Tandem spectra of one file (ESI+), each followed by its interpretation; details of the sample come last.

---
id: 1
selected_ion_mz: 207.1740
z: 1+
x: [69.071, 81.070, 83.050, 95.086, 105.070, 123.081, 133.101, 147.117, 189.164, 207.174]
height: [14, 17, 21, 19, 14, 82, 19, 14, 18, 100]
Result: The ion is C14H23O+. Confidence 1.00. Collision energy 27.5.
Peak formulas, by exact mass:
  69.071 = C5H9+ (loss of C9H14O)
  81.070 = C6H9+ (loss of C8H14O)
  83.050 = C5H7O+ (loss of C9H16)
  95.086 = C7H11+ (loss of C7H12O)
  105.070 = C8H9+ (loss of C6H14O)
  123.081 = C8H11O+ (loss of C6H12)
  133.101 = C10H13+ (loss of C4H10O)
  147.117 = C11H15+ (loss of C3H8O)
  189.164 = C14H21+ (loss of H2O)
  207.174 = C14H23O+ (precursor)

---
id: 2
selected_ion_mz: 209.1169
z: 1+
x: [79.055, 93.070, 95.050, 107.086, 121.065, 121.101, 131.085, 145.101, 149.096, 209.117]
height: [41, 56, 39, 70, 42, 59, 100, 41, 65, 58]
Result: The ion is C12H17O3+. Confidence 1.00. Collision energy 27.5.
Peak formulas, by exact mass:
  79.055 = C6H7+ (loss of C6H10O3)
  93.070 = C7H9+ (loss of C5H8O3)
  95.050 = C6H7O+ (loss of C6H10O2)
  107.086 = C8H11+ (loss of C4H6O3)
  121.065 = C8H9O+ (loss of C4H8O2)
  121.101 = C9H13+ (loss of C3H4O3)
  131.085 = C10H11+ (loss of C2H6O3)
  145.101 = C11H13+ (loss of CH2O2 + H2O)
  149.096 = C10H13O+ (loss of C2H4O2)
  209.117 = C12H17O3+ (precursor)

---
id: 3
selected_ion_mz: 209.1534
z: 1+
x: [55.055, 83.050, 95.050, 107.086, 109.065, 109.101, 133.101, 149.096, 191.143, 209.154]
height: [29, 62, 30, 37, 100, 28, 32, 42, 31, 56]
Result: The ion is C13H21O2+. Confidence 1.00. Collision energy 27.5.
Peak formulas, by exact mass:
  55.055 = C4H7+ (loss of C9H14O2)
  83.050 = C5H7O+ (loss of C8H14O)
  95.050 = C6H7O+ (loss of C7H14O)
  107.086 = C8H11+ (loss of C5H10O2)
  109.065 = C7H9O+ (loss of C6H12O)
  109.101 = C8H13+ (loss of C5H8O2)
  133.101 = C10H13+ (loss of C3H8O2)
  149.096 = C10H13O+ (loss of C3H8O)
  191.143 = C13H19O+ (loss of H2O)
  209.154 = C13H21O2+ (precursor)

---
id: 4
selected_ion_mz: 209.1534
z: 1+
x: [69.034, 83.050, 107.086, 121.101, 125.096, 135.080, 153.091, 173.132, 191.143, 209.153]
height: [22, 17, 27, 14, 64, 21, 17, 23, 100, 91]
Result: The ion is C13H21O2+. Confidence 1.00. Collision energy 27.5.
Peak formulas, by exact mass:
  69.034 = C4H5O+ (loss of C9H16O)
  83.050 = C5H7O+ (loss of C8H14O)
  107.086 = C8H11+ (loss of C5H10O2)
  121.101 = C9H13+ (loss of C4H8O2)
  125.096 = C8H13O+ (loss of C5H8O)
  135.080 = C9H11O+ (loss of C4H10O)
  153.091 = C9H13O2+ (loss of C4H8)
  173.132 = C13H17+ (loss of 2 H2O)
  191.143 = C13H19O+ (loss of H2O)
  209.153 = C13H21O2+ (precursor)

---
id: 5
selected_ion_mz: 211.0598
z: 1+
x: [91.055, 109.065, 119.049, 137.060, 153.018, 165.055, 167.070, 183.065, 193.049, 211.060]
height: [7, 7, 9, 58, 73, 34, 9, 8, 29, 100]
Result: Likely formula C10H10O5 ([M+H]+, ion C10H11O5+). Confidence 0.97. Collision energy 27.5.
Peak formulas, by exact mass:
  91.055 = C7H7+ (loss of C3H4O5)
  109.065 = C7H9O+ (loss of C3H2O4)
  119.049 = C8H7O+ (loss of C2H4O4)
  137.060 = C8H9O2+ (loss of C2H2O3)
  153.018 = C7H5O4+ (loss of C3H6O)
  165.055 = C9H9O3+ (loss of CH2O2)
  167.070 = C9H11O3+ (loss of CO2)
  183.065 = C9H11O4+ (loss of CO)
  193.049 = C10H9O4+ (loss of H2O)
  211.060 = C10H11O5+ (precursor)

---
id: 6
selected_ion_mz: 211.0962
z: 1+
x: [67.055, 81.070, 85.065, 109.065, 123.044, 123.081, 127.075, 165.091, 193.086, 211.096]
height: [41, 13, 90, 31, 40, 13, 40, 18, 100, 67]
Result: Likely formula C11H14O4 ([M+H]+, ion C11H15O4+). Confidence 0.98. Collision energy 27.5.
Peak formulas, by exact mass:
  67.055 = C5H7+ (loss of C6H8O4)
  81.070 = C6H9+ (loss of C5H6O4)
  85.065 = C5H9O+ (loss of C6H6O3)
  109.065 = C7H9O+ (loss of C4H6O3)
  123.044 = C7H7O2+ (loss of C4H8O2)
  123.081 = C8H11O+ (loss of C3H4O3)
  127.075 = C7H11O2+ (loss of C4H4O2)
  165.091 = C10H13O2+ (loss of CH2O2)
  193.086 = C11H13O3+ (loss of H2O)
  211.096 = C11H15O4+ (precursor)
Candidates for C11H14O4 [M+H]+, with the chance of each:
  1-(2,4,6-trihydroxyphenyl)pentan-1-one, CCCCC(=O)c1c(O)cc(O)cc1O: 0.10
  2-methylbutanoyl phloroglucinol, CCC(C)C(=O)c1c(O)cc(O)cc1O: 0.05
  not listed: 0.85

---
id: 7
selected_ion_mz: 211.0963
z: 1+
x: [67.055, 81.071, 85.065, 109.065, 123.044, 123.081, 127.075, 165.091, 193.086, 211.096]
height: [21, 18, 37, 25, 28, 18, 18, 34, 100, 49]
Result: Likely formula C11H14O4 ([M+H]+, ion C11H15O4+). Confidence 0.97. Collision energy 27.5.
Peak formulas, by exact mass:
  67.055 = C5H7+ (loss of C6H8O4)
  81.071 = C6H9+ (loss of C5H6O4)
  85.065 = C5H9O+ (loss of C6H6O3)
  109.065 = C7H9O+ (loss of C4H6O3)
  123.044 = C7H7O2+ (loss of C4H8O2)
  123.081 = C8H11O+ (loss of C3H4O3)
  127.075 = C7H11O2+ (loss of C4H4O2)
  165.091 = C10H13O2+ (loss of CH2O2)
  193.086 = C11H13O3+ (loss of H2O)
  211.096 = C11H15O4+ (precursor)
Candidates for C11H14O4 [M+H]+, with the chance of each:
  1-(2,4,6-trihydroxyphenyl)pentan-1-one, CCCCC(=O)c1c(O)cc(O)cc1O: 0.10
  2-methylbutanoyl phloroglucinol, CCC(C)C(=O)c1c(O)cc(O)cc1O: 0.05
  not listed: 0.85

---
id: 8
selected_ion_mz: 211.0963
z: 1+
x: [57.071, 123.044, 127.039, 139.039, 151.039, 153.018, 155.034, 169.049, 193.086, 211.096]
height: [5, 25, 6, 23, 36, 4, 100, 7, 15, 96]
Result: Tentative: phlorisovalerophenone (C11H14O4, [M+H]+), CC(C)CC(=O)c1c(O)cc(O)cc1O, or a close isomer. (Organic oxygen compounds / Organooxygen compounds). Collision energy 27.5.
Peak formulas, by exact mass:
  123.044 = C7H7O2+ (loss of C4H8O2)
  127.039 = C6H7O3+ (loss of C5H8O)
  139.039 = C7H7O3+ (loss of C4H8O)
  151.039 = C8H7O3+ (loss of C3H8O)
  153.018 = C7H5O4+ (loss of C4H10)
  155.034 = C7H7O4+ (loss of C4H8)
  169.049 = C8H9O4+ (loss of C3H6)
  193.086 = C11H13O3+ (loss of H2O)
  211.096 = C11H15O4+ (precursor)

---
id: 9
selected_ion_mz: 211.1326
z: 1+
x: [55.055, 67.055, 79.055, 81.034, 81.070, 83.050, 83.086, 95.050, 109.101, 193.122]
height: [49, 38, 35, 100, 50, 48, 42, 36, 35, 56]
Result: The ion is C12H19O3+. Confidence 1.00. Collision energy 27.5.
Peak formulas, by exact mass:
  55.055 = C4H7+ (loss of C8H12O3)
  67.055 = C5H7+ (loss of C7H12O3)
  79.055 = C6H7+ (loss of C6H12O3)
  81.034 = C5H5O+ (loss of C7H14O2)
  81.070 = C6H9+ (loss of C6H10O3)
  83.050 = C5H7O+ (loss of C7H12O2)
  83.086 = C6H11+ (loss of C6H8O3)
  95.050 = C6H7O+ (loss of C6H12O2)
  109.101 = C8H13+ (loss of C4H6O3)
  193.122 = C12H17O2+ (loss of H2O)
Candidates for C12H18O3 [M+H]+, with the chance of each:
  2-furan-octanoic acid, O=C(O)CCCCCCCc1ccco1: 0.47
  not listed: 0.53

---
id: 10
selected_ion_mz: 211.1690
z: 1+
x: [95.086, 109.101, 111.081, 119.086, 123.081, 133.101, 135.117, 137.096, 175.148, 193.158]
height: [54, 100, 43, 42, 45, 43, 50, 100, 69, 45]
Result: The ion is C13H23O2+. Confidence 1.00. Collision energy 27.5.
Peak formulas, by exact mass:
  95.086 = C7H11+ (loss of C6H12O2)
  109.101 = C8H13+ (loss of C5H10O2)
  111.081 = C7H11O+ (loss of C6H12O)
  123.081 = C8H11O+ (loss of C5H12O)
  133.101 = C10H13+ (loss of C3H10O2)
  135.117 = C10H15+ (loss of C3H8O2)
  137.096 = C9H13O+ (loss of C4H10O)
  175.148 = C13H19+ (loss of 2 H2O)
  193.158 = C13H21O+ (loss of H2O)

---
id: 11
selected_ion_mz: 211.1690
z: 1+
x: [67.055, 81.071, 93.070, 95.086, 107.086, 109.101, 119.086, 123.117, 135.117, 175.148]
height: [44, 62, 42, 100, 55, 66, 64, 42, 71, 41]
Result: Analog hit: 12-Hydroxy lauric acid | O=C(O)CCCCCCCCCCCO | [M+H-H2O]+ | delta +12.0000 | +C. Ion formula C13H23O2+. The formula is firmer than the structure. Collision energy 27.5.
Peak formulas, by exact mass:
  67.055 = C5H7+ (loss of C8H16O2)
  81.071 = C6H9+ (loss of C7H14O2)
  93.070 = C7H9+ (loss of C6H14O2)
  95.086 = C7H11+ (loss of C6H12O2)
  107.086 = C8H11+ (loss of C5H12O2)
  109.101 = C8H13+ (loss of C5H10O2)
  123.117 = C9H15+ (loss of C4H8O2)
  135.117 = C10H15+ (loss of C3H8O2)
  175.148 = C13H19+ (loss of 2 H2O)

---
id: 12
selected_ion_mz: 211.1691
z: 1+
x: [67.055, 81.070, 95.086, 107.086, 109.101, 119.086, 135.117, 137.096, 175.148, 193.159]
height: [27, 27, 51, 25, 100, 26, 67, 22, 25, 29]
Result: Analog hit: 12-Hydroxy lauric acid | O=C(O)CCCCCCCCCCCO | [M+H-H2O]+ | delta +12.0000 | +C. That gives C13H23O2+. The formula is firmer than the structure. Collision energy 27.5.
Peak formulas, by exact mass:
  67.055 = C5H7+ (loss of C8H16O2)
  81.070 = C6H9+ (loss of C7H14O2)
  95.086 = C7H11+ (loss of C6H12O2)
  107.086 = C8H11+ (loss of C5H12O2)
  109.101 = C8H13+ (loss of C5H10O2)
  135.117 = C10H15+ (loss of C3H8O2)
  137.096 = C9H13O+ (loss of C4H10O)
  175.148 = C13H19+ (loss of 2 H2O)
  193.159 = C13H21O+ (loss of H2O)

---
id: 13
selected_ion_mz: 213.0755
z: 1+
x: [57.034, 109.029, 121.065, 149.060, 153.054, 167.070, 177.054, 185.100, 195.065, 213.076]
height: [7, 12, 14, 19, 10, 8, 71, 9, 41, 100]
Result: Likely formula C10H12O5 ([M+H]+, ion C10H13O5+). Confidence 0.95. Collision energy 27.5.
Peak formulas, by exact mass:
  57.034 = C3H5O+ (loss of C7H8O4)
  109.029 = C6H5O2+ (loss of C4H8O3)
  121.065 = C8H9O+ (loss of C2H4O4)
  149.060 = C9H9O2+ (loss of CH2O2 + H2O)
  153.054 = C8H9O3+ (loss of C2H4O2)
  167.070 = C9H11O3+ (loss of CH2O2)
  177.054 = C10H9O3+ (loss of 2 H2O)
  195.065 = C10H11O4+ (loss of H2O)
  213.076 = C10H13O5+ (precursor)

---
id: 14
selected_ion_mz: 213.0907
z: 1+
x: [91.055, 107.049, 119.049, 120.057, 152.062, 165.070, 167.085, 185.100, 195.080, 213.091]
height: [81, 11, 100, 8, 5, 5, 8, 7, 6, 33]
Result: The ion is C14H13O2+. Class: Stilbenes. Confidence 1.00. Collision energy 27.5.
Peak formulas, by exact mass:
  91.055 = C7H7+ (loss of C7H6O2)
  107.049 = C7H7O+ (loss of C7H6O)
  119.049 = C8H7O+ (loss of C6H6O)
  165.070 = C13H9+ (loss of CH4O2)
  167.085 = C13H11+ (loss of CH2O2)
  195.080 = C14H11O+ (loss of H2O)
  213.091 = C14H13O2+ (precursor)

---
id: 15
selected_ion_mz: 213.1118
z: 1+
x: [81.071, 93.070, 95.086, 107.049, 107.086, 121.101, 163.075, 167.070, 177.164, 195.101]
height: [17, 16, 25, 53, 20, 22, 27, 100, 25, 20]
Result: The ion is C11H17O4+. Class: Phenols. Confidence 1.00. Collision energy 27.5.
Peak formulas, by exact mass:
  81.071 = C6H9+ (loss of C5H8O4)
  93.070 = C7H9+ (loss of C4H8O4)
  95.086 = C7H11+ (loss of C4H6O4)
  107.049 = C7H7O+ (loss of C4H10O3)
  107.086 = C8H11+ (loss of C3H6O4)
  121.101 = C9H13+ (loss of C2H4O4)
  163.075 = C10H11O2+ (loss of CH6O2)
  167.070 = C9H11O3+ (loss of C2H6O)
  195.101 = C11H15O3+ (loss of H2O)

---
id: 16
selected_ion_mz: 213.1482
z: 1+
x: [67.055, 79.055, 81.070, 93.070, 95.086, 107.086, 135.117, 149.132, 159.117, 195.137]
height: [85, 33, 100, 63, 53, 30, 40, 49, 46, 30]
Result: The ion is C12H21O3+. Confidence 1.00. Collision energy 27.5.
Peak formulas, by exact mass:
  67.055 = C5H7+ (loss of C7H14O3)
  79.055 = C6H7+ (loss of C6H14O3)
  81.070 = C6H9+ (loss of C6H12O3)
  93.070 = C7H9+ (loss of C5H12O3)
  95.086 = C7H11+ (loss of C5H10O3)
  107.086 = C8H11+ (loss of C4H10O3)
  135.117 = C10H15+ (loss of C2H6O3)
  149.132 = C11H17+ (loss of CH2O2 + H2O)
  159.117 = C12H15+ (loss of 3 H2O)
  195.137 = C12H19O2+ (loss of H2O)

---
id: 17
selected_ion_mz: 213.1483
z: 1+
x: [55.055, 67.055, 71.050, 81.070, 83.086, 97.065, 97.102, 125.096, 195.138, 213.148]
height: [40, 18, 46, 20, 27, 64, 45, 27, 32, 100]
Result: The ion is C12H21O3+. Confidence 1.00. Collision energy 27.5.
Peak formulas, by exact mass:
  55.055 = C4H7+ (loss of C8H14O3)
  67.055 = C5H7+ (loss of C7H14O3)
  71.050 = C4H7O+ (loss of C8H14O2)
  81.070 = C6H9+ (loss of C6H12O3)
  83.086 = C6H11+ (loss of C6H10O3)
  97.065 = C6H9O+ (loss of C6H12O2)
  97.102 = C7H13+ (loss of C5H8O3)
  125.096 = C8H13O+ (loss of C4H8O2)
  195.138 = C12H19O2+ (loss of H2O)
  213.148 = C12H21O3+ (precursor)

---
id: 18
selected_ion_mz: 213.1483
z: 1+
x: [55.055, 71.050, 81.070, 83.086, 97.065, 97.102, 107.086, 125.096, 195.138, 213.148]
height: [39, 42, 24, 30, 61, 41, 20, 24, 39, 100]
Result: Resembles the [M+H-H2O]+ spectrum of 12-Hydroxy lauric acid (O=C(O)CCCCCCCCCCCO, m/z 199.1693); the precursor differs by +O -H2. Ion formula C12H21O3+. The scaffold is a hypothesis. Collision energy 27.5.
Peak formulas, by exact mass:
  55.055 = C4H7+ (loss of C8H14O3)
  71.050 = C4H7O+ (loss of C8H14O2)
  81.070 = C6H9+ (loss of C6H12O3)
  83.086 = C6H11+ (loss of C6H10O3)
  97.065 = C6H9O+ (loss of C6H12O2)
  97.102 = C7H13+ (loss of C5H8O3)
  107.086 = C8H11+ (loss of C4H10O3)
  125.096 = C8H13O+ (loss of C4H8O2)
  195.138 = C12H19O2+ (loss of H2O)
  213.148 = C12H21O3+ (precursor)

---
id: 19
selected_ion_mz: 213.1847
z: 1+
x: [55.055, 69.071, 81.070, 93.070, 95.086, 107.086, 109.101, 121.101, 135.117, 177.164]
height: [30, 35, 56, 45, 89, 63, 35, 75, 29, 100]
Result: Likely formula C13H24O2 ([M+H]+, ion C13H25O2+). Confidence 0.90. Collision energy 27.5.
Peak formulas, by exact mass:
  55.055 = C4H7+ (loss of C9H18O2)
  69.071 = C5H9+ (loss of C8H16O2)
  81.070 = C6H9+ (loss of C7H16O2)
  93.070 = C7H9+ (loss of C6H16O2)
  95.086 = C7H11+ (loss of C6H14O2)
  107.086 = C8H11+ (loss of C5H14O2)
  109.101 = C8H13+ (loss of C5H12O2)
  135.117 = C10H15+ (loss of C3H10O2)
  177.164 = C13H21+ (loss of 2 H2O)

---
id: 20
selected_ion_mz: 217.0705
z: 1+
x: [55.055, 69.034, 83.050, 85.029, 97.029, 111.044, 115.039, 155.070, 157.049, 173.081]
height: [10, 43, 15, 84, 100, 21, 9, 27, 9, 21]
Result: The ion is C9H13O6+. Confidence 1.00. Collision energy 27.5.
Peak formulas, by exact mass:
  55.055 = C4H7+ (loss of C5H6O6)
  69.034 = C4H5O+ (loss of C5H8O5)
  83.050 = C5H7O+ (loss of C4H6O5)
  85.029 = C4H5O2+ (loss of C5H8O4)
  97.029 = C5H5O2+ (loss of C4H8O4)
  111.044 = C6H7O2+ (loss of C3H6O4)
  115.039 = C5H7O3+ (loss of C4H6O3)
  155.070 = C8H11O3+ (loss of CH2O3)
  157.049 = C7H9O4+ (loss of C2H4O2)
  173.081 = C8H13O4+ (loss of CO2)

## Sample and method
Source given for the study: Hypericum longistylum
Acquired on: Q Exactive
Dataset: Reference metabolome of Hypericum longistylum, several tissues, redundant spectra removed
